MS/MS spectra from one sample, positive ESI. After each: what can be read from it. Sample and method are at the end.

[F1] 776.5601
{"Mz": [184.073, 185.076, 294.317, 307.301, 384.055, 385.274, 392.292, 466.335, 508.284, 635.539, 758.573, 774.111, 776.561], "rel_int": [5, 1, 1, 1, 1, 26, 13, 1, 2, 8, 1, 1, 100], "label": ["C5H15NO4P+", "", "", "", "", "", "C20H43NO4P+", "", "C27H43NO6P+", "", "", "", "C45H79NO7P+ precursor"]}
Which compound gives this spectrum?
Ion formula C45H79NO7P+; adduct and structure open. Likely class: Glycerophospholipids. Estimated probability 1.00. RT 430 s.

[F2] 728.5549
{"Mz": [265.252, 292.300, 307.301, 337.273, 339.290, 365.307, 390.276, 392.292, 460.277, 462.295, 579.538, 587.538, 710.552, 728.556], "rel_int": [1, 1, 1, 17, 26, 1, 13, 9, 1, 2, 2, 15, 2, 100], "label": ["", "", "", "C21H37O3+", "C21H39O3+", "C23H41O3+", "C20H41NO4P+", "C20H43NO4P+", "", "", "C37H71O4+", "C39H71O3+", "C41H77NO6P+", "C41H79NO7P+ precursor"]}
Which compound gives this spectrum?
C41H79NO7P+; most likely C41H78NO7P as [M+H]+. No structure assigned. Estimated probability 0.99. RT 431 s.

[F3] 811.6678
{"Mz": [86.098, 125.000, 166.063, 184.073, 184.856, 184.962, 185.168, 610.590, 628.534, 734.581, 752.523, 793.656, 809.076, 811.664], "rel_int": [1, 3, 1, 39, 1, 2, 1, 1, 1, 1, 1, 11, 5, 100], "label": ["", "C2H6O4P+", "", "C5H15NO4P+", "", "", "", "", "", "", "", "C47H90N2O5P+", "", "C47H92N2O6P+ precursor"]}
Identity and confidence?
Fragments are those of a sphingomyelin. Mass fits SM 42:3;O2, C47H91N2O6P, as [M+H]+. RT 432 s.

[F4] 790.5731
{"Mz": [184.073, 363.288, 478.330, 524.322, 526.337, 605.547, 649.516, 758.557, 782.568, 783.574, 790.570], "rel_int": [18, 1, 1, 1, 1, 1, 8, 1, 35, 1, 100], "label": ["C5H15NO4P+", "", "", "", "", "", "", "", "", "", "C46H81NO7P+ precursor"]}
Annotation?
ether phosphatidylcholine; PC O-38:7; C46H80NO7P; [M+H]+. RT 369 s.

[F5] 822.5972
{"Mz": [184.072, 627.537, 735.564, 764.558, 806.570, 807.584, 822.598], "rel_int": [16, 1, 1, 13, 3, 1, 100], "label": ["C9H12O4+•", "", "", "C44H79NO7P+", "C46H81NO8P+", "", "C47H85NO8P+ precursor"]}
Which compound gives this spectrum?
The ion is best explained as C47H85NO8P+. RT 362 s.

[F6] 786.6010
{"Mz": [86.098, 125.000, 184.073, 184.962, 185.168, 504.344, 522.354, 603.533, 784.090, 786.597], "rel_int": [1, 2, 19, 1, 1, 1, 1, 1, 4, 100], "label": ["", "C2H6O4P+", "C5H15NO4P+", "", "", "", "C26H53NO7P+", "", "", "C44H85NO8P+ precursor"]}
Best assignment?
Level 3: PC 36:2 | C44H84NO8P | [M+H]+. RT 401 s.

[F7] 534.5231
{"Mz": [252.269, 264.269, 270.279, 282.280, 504.513, 516.514, 532.825, 534.524], "rel_int": [13, 96, 3, 20, 6, 18, 1, 100], "label": ["C17H34N+", "C18H34N+", "", "C18H36NO+", "C34H66NO+", "C35H66NO+", "", "C35H68NO2+ precursor"]}
What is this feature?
Ion formula C35H68NO2+; adduct and structure open. Estimated probability 1.00. RT 426 s.

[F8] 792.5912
{"Mz": [184.073, 607.556, 651.533, 734.570, 790.061, 792.588], "rel_int": [21, 2, 5, 13, 1, 100], "label": ["C5H15NO4P+", "", "", "", "", "C46H83NO7P+ precursor"]}
What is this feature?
[M+H]+ of PC O-38:6, C46H82NO7P (rule-based lipid annotation). RT 387 s.

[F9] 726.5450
{"Mz": [263.234, 292.300, 305.284, 337.274, 339.287, 388.259, 390.277, 460.283, 464.313, 585.522, 708.537, 709.527, 726.542], "rel_int": [1, 1, 1, 43, 1, 1, 25, 3, 1, 20, 1, 1, 100], "label": ["", "", "", "C21H37O3+", "", "", "C20H41NO4P+", "C23H43NO6P+", "", "", "", "", "C41H77NO7P+ precursor"]}
Annotation?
Lipid PE O-36:4 (C41H76NO7P, [M+H]+); chains and positions are not fixed. Estimated probability 0.99. RT 406 s.

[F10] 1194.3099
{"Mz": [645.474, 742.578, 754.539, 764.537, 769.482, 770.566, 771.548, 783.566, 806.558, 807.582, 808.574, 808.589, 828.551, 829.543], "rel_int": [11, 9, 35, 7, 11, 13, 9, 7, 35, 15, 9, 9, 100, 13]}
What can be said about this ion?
No confident match or formula. RT 362 s.

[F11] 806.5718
{"Mz": [86.098, 125.000, 184.073, 184.858, 184.965, 185.065, 185.169, 478.329, 496.339, 550.329, 623.501, 803.994, 806.564], "rel_int": [1, 2, 20, 1, 1, 1, 1, 1, 2, 1, 1, 6, 100], "label": ["", "C2H6O4P+", "C5H15NO4P+", "", "", "", "", "", "C24H51NO7P+", "", "", "", "C46H81NO8P+ precursor"]}
What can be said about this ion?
Lipid: PC 38:6 (C46H80NO8P, [M+H]+). RT 361 s.

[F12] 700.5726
{"Mz": [252.269, 256.262, 264.269, 282.279, 490.500, 502.500, 504.515, 520.509, 538.520, 682.562, 700.574], "rel_int": [3, 1, 41, 4, 2, 12, 3, 47, 7, 100, 42], "label": ["", "", "C18H34N+", "C18H36NO+", "", "C34H64NO+", "", "C34H66NO2+", "C34H68NO3+", "C40H76NO7+", "C40H78NO8+ precursor"]}
What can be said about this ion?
Level 3: HexCer 18:1;O2/16:0 | C40H77NO8 | [M+H]+. RT 368 s.

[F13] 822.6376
{"Mz": [184.074, 185.077, 639.529, 763.525, 763.602, 764.606, 822.630], "rel_int": [13, 1, 1, 2, 1, 11, 100], "label": ["C5H15NO4P+", "", "", "", "C46H84O6P+", "C46H85O6P+•", "C48H89NO7P+ precursor"]}
Best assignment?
Level 3: PC O-40:5 | C48H88NO7P | [M+H]+. RT 425 s.

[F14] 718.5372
{"Mz": [184.074, 478.331, 577.519], "rel_int": [51, 2, 100], "label": ["C5H15NO4P+", "", "C37H69O4+"]}
Which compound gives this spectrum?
Ion formula C39H77NO8P+; adduct and structure open. Estimated probability 0.99. RT 406 s.

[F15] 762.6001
{"Mz": [86.098, 125.000, 184.073, 184.961, 185.075, 492.345, 510.356, 579.532, 760.167, 762.598], "rel_int": [1, 2, 22, 1, 1, 1, 2, 1, 4, 100], "label": ["", "C2H6O4P+", "C5H15NO4P+", "", "", "C25H51NO6P+", "C25H53NO7P+", "", "", "C42H85NO8P+ precursor"]}
Identity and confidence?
[M+H]+ of PC 34:0, C42H84NO8P (rule-based lipid annotation). RT 424 s.

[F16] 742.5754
{"Mz": [86.098, 125.001, 184.074, 443.257, 480.344, 502.330, 601.519, 740.204, 742.572], "rel_int": [1, 2, 30, 1, 2, 4, 25, 3, 100], "label": ["", "C2H6O4P+", "C5H15NO4P+", "", "C24H51NO6P+", "C26H49NO6P+", "C39H69O4+", "", "C42H81NO7P+ precursor"]}
Identity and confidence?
Level 3: PC O-34:3 | C42H80NO7P | [M+H]+. RT 388 s.

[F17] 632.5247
{"Mz": [121.100, 131.084, 243.214, 261.220, 263.238, 317.252, 333.243, 335.258, 337.274, 339.289, 523.449, 597.491, 615.497, 632.526], "rel_int": [1, 1, 2, 7, 2, 2, 1, 34, 49, 3, 2, 36, 70, 100], "label": ["", "", "", "C18H29O+", "", "", "", "C21H35O3+", "C21H37O3+", "C21H39O3+", "", "C39H65O4+", "C39H67O5+", "C39H70NO5+ precursor"]}
Annotation?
[M+NH4]+ of DG 18:2_18:3, C39H66O5 (rule-based lipid annotation). RT 413 s.

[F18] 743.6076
{"Mz": [124.999, 184.074, 313.273, 314.280, 315.281, 599.502, 600.504, 601.508, 602.513, 725.594, 741.245, 743.604], "rel_int": [1, 35, 1, 1, 1, 1, 3, 3, 12, 1, 1, 100], "label": ["", "C5H15NO4P+", "", "", "", "", "", "C34H70N2O4P+", "", "C42H82N2O5P+", "", "C42H84N2O6P+ precursor"]}
What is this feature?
[M+H]+ of SM 37:2;O2, C42H83N2O6P (rule-based lipid annotation). Sum composition; the individual chains are not resolved. RT 378 s.

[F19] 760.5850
{"Mz": [86.098, 125.000, 166.063, 184.073, 184.858, 184.969, 185.065, 185.169, 478.329, 496.340, 504.344, 577.517, 758.158, 760.581], "rel_int": [2, 3, 1, 29, 2, 1, 3, 2, 1, 3, 1, 1, 8, 100], "label": ["", "C2H6O4P+", "", "C5H15NO4P+", "", "", "", "", "", "C24H51NO7P+", "", "", "", "C42H83NO8P+ precursor"]}
Best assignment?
Level 3: PC 34:1 | C42H82NO8P | [M+H]+. RT 393 s.

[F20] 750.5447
{"Mz": [184.073, 203.180, 269.226, 292.299, 305.286, 361.275, 364.263, 387.290, 390.278, 464.316, 484.283, 609.525, 732.524, 750.543], "rel_int": [2, 1, 1, 1, 1, 31, 1, 1, 20, 1, 3, 13, 2, 100], "label": ["C5H15NO4P+", "C15H23+", "", "", "", "C23H37O3+", "", "", "", "", "C25H43NO6P+", "C41H69O3+", "", "C43H77NO7P+ precursor"]}
Annotation?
Ion formula C43H77NO7P+; adduct and structure open. Estimated probability 0.99. RT 406 s.

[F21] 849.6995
{"Mz": [184.074, 185.075, 762.598, 790.546, 790.617, 791.626, 838.634], "rel_int": [48, 5, 100, 2, 9, 57, 9], "label": ["C5H15NO4P+", "", "C42H85NO8P+", "", "", "C43H88N2O8P+", ""]}
What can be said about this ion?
Ion formula C47H98N2O8P+; adduct and structure open. Estimated probability 0.96. RT 428 s.

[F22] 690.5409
{"Mz": [125.004, 184.073, 369.353, 450.294, 549.490, 575.501, 688.333, 690.543], "rel_int": [1, 27, 2, 1, 15, 1, 1, 100], "label": ["", "C5H15NO4P+", "C27H45+", "", "C35H65O4+", "", "", "C38H77NO7P+ precursor"]}
Identity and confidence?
[M+H]+ of PC O-30:1, C38H76NO7P (rule-based lipid annotation). RT 373 s.

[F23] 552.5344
{"Mz": [252.269, 264.269, 270.279, 282.280, 504.513, 516.514, 532.827, 534.525, 552.537], "rel_int": [14, 93, 4, 22, 7, 23, 1, 100, 28], "label": ["C17H34N+", "C18H34N+", "", "C18H36NO+", "C34H66NO+", "C35H66NO+", "", "C35H68NO2+", "C35H70NO3+ precursor"]}
What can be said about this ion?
Cer 18:1;O2/17:0, C35H69NO3, [M+H]+; ceramide by its class-specific fragments. RT 423 s.

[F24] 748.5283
{"Mz": [184.074, 185.077, 186.078, 292.300, 305.283, 359.260, 361.275, 388.261, 390.278, 482.267, 607.507, 730.507], "rel_int": [51, 13, 5, 3, 3, 100, 11, 11, 61, 9, 45, 5], "label": ["C5H15NO4P+", "", "", "", "", "C23H35O3+", "C23H37O3+", "C20H39NO4P+", "", "C25H41NO6P+", "", ""]}
What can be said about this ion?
Ion formula C43H75NO7P+; adduct and structure open. Estimated probability 1.00. RT 380 s.

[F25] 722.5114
{"Mz": [184.072, 185.077, 279.272, 310.310, 328.267, 359.257, 361.279, 362.242, 364.261, 438.310, 482.272, 581.494, 704.527, 722.510], "rel_int": [1, 1, 2, 1, 1, 19, 2, 3, 12, 1, 2, 10, 1, 100], "label": ["", "", "", "C20H40NO+", "", "C23H35O3+", "C26H35N+•", "", "C18H39NO4P+", "", "", "C39H65O3+", "", "C41H73NO7P+ precursor"]}
What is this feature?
Ion formula C41H73NO7P+; adduct and structure open. Estimated probability 1.00. RT 378 s.

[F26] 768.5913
{"Mz": [86.098, 125.000, 184.073, 184.962, 482.360, 579.534, 585.521, 627.526, 766.137, 768.586], "rel_int": [1, 2, 22, 1, 1, 1, 1, 1, 4, 100], "label": ["", "C2H6O4P+", "C5H15NO4P+", "", "C24H53NO6P+", "", "", "", "", "C44H83NO7P+ precursor"]}
Identity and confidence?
Lipid: PC O-36:4 (C44H82NO7P, [M+H]+). RT 392 s.

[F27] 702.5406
{"Mz": [265.251, 266.283, 279.268, 311.259, 313.275, 339.290, 364.261, 390.278, 392.293, 438.296, 462.297, 561.524, 684.531, 702.543], "rel_int": [1, 1, 2, 4, 6, 39, 18, 3, 2, 1, 3, 13, 2, 100], "label": ["", "", "C19H35O+", "C19H35O3+", "C19H37O3+", "C21H39O3+", "C18H39NO4P+", "C20H41NO4P+", "C20H43NO4P+", "", "C23H45NO6P+", "C37H69O3+", "C39H75NO6P+", "C39H77NO7P+ precursor"]}
Identity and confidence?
C39H77NO7P+; most likely C39H76NO7P as [M+H]+. No structure assigned. Estimated probability 1.00. RT 427 s.

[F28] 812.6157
{"Mz": [86.098, 125.000, 184.073, 184.859, 184.964, 185.066, 185.168, 506.359, 524.371, 528.345, 629.550, 810.024, 812.613], "rel_int": [1, 2, 22, 2, 1, 2, 1, 1, 2, 1, 1, 7, 100], "label": ["", "C2H6O4P+", "C5H15NO4P+", "", "", "", "", "", "C26H55NO7P+", "", "", "", "C46H87NO8P+ precursor"]}
Which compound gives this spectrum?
phosphatidylcholine; PC 38:3; C46H86NO8P; [M+H]+. RT 418 s.

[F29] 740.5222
{"Mz": [203.179, 239.236, 313.274, 330.280, 367.284, 599.502, 740.521], "rel_int": [2, 1, 15, 2, 1, 100, 43], "label": ["", "", "C19H37O3+", "", "", "C39H67O4+", "C41H75NO8P+ precursor"]}
Annotation?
phosphatidylethanolamine; PE 36:4; C41H74NO8P; [M+H]+. RT 378 s.

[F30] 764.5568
{"Mz": [184.074, 339.291, 575.511, 579.535, 623.501, 758.563, 764.558], "rel_int": [15, 1, 1, 2, 24, 1, 100], "label": ["C5H15NO4P+", "", "", "C37H71O4+", "", "", "C44H79NO7P+ precursor"]}
Annotation?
[M+H]+ of PC O-36:6, C44H78NO7P (rule-based lipid annotation). RT 366 s.

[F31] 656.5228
{"Mz": [201.162, 267.209, 281.014, 285.221, 309.047, 335.255, 337.275, 359.258, 361.276, 591.375, 621.424, 621.487, 639.496, 656.525], "rel_int": [3, 3, 2, 5, 6, 9, 43, 8, 4, 8, 4, 18, 22, 100], "label": ["", "", "", "C20H29O+", "", "", "C21H37O3+", "C23H35O3+", "C23H37O3+", "", "", "C41H65O4+", "C41H67O5+", "C41H70NO5+ precursor"]}
What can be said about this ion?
Fragments are those of a diacylglycerol. Mass fits DG 18:2_20:5, C41H66O5, as [M+NH4]+. Chain lengths come from the fragments; sn-positions and double-bond positions are open. RT 411 s.

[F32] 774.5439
{"Mz": [184.073, 185.076, 292.302, 385.275, 390.278, 464.314, 508.283, 633.522, 756.533, 774.546], "rel_int": [3, 1, 1, 32, 17, 1, 2, 10, 1, 100], "label": ["C5H15NO4P+", "", "", "C25H37O3+", "", "", "C27H43NO6P+", "", "C45H75NO6P+", "C45H77NO7P+ precursor"]}
Identity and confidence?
Ion formula C45H77NO7P+; adduct and structure open. Estimated probability 1.00. RT 399 s.

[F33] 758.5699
{"Mz": [86.099, 125.001, 166.063, 184.073, 184.857, 184.962, 185.066, 185.168, 478.330, 496.340, 502.330, 575.505, 756.151, 758.567], "rel_int": [1, 3, 1, 26, 1, 2, 1, 1, 1, 2, 1, 1, 5, 100], "label": ["", "C2H6O4P+", "", "C5H15NO4P+", "", "", "", "", "", "C24H51NO7P+", "", "", "", "C42H81NO8P+ precursor"]}
What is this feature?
Lipid: PC 34:2 (C42H80NO8P, [M+H]+). Sum composition; the individual chains are not resolved. RT 366 s.

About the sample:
Sample origin: Homo sapiens
Study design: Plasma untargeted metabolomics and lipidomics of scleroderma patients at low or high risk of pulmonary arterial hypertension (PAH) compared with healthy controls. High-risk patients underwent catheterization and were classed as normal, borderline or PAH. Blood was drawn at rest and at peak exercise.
This injection: treatment: peak exercise; material: plasma; method: reversed-phase LC-MS, positive mode, QTOF; clinical group: healthy control
Title: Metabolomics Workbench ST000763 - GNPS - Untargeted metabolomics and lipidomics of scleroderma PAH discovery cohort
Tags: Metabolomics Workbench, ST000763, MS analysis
